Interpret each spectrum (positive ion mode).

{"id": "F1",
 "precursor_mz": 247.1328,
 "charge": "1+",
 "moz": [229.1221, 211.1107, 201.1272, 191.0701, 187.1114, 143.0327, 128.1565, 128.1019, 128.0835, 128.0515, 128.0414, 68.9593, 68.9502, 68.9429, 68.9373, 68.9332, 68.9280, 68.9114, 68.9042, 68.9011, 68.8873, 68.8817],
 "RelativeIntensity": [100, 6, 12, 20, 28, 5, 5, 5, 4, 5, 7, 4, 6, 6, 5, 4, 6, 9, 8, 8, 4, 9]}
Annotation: Ion formula C15H19O3+; adduct and structure open. It comes off at 6.0 min.
Annotated peaks: 229.1221 C15H17O2+ (loss of H2O) | 211.1107 C15H15O+ (loss of 2 H2O) | 201.1272 C14H17O+ (loss of CH2O2) | 191.0701 C11H11O3+ (loss of C4H8) | 187.1114 C13H15O+ (loss of C2H4O2)

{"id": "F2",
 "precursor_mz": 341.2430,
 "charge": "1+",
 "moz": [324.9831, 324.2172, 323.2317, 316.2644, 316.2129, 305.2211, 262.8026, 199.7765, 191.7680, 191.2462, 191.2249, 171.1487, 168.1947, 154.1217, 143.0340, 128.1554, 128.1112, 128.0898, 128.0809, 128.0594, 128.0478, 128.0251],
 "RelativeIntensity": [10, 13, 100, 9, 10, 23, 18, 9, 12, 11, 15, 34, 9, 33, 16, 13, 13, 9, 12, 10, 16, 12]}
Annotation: Ion formula C18H33N2O4+; adduct and structure open. It comes off at 6.6 min.
Annotated peaks: 324.2172 C18H30NO4+ (loss of NH3) | 323.2317 C18H31N2O3+ (loss of H2O) | 305.2211 C18H29N2O2+ (loss of 2 H2O) | 171.1487 C9H19N2O+ (loss of C9H14O3) | 154.1217 C9H16NO+ (loss of C9H17NO3)

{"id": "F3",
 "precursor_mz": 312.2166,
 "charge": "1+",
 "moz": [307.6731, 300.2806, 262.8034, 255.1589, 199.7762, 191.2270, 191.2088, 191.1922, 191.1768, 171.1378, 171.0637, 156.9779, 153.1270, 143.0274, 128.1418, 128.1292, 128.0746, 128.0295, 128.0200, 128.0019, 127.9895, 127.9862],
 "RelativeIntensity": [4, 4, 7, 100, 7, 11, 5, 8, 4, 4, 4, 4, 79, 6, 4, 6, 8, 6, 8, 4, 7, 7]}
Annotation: Ion formula C17H30NO4+; adduct and structure open. It comes off at 7.7 min.
Annotated peaks: 255.1589 C14H23O4+ (loss of C3H7N) | 171.1378 C10H19O2+ (loss of C7H11NO2) | 153.1270 C10H17O+ (loss of C7H13NO3)

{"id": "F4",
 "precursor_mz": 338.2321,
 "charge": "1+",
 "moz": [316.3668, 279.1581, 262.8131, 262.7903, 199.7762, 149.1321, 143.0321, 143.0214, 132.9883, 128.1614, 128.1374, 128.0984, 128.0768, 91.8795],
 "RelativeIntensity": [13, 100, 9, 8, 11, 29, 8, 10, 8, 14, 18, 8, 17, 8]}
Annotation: Ion formula C19H32NO4+; adduct and structure open. It comes off at 7.9 min.
Annotated peaks: 279.1581 C16H23O4+ (loss of C3H9N) | 149.1321 C11H17+ (loss of C8H15NO4)

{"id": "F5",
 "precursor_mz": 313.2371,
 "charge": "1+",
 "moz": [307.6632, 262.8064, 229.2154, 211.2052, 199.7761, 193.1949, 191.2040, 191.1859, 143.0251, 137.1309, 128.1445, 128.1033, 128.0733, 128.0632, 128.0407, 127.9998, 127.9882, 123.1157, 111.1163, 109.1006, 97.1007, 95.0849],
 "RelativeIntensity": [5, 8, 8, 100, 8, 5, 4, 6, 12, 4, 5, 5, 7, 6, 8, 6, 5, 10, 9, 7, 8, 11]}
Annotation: Ion formula C18H33O4+; adduct and structure open. It comes off at 9.7 min.
Annotated peaks: 229.2154 C14H29O2+ (loss of C4H4O2) | 211.2052 C14H27O+ (loss of C4H6O3) | 193.1949 C14H25+ (loss of C4H8O4) | 123.1157 C9H15+ (loss of C9H18O4) | 111.1163 C8H15+ | 109.1006 C8H13+ | 97.1007 C7H13+ | 95.0849 C7H11+

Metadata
Source: Homo sapiens
Instrument: LTQ Orbitrap
Material: urine
Method: positive ionization, DDA, LTQ Orbitrap
Time: 60 min
Treatment: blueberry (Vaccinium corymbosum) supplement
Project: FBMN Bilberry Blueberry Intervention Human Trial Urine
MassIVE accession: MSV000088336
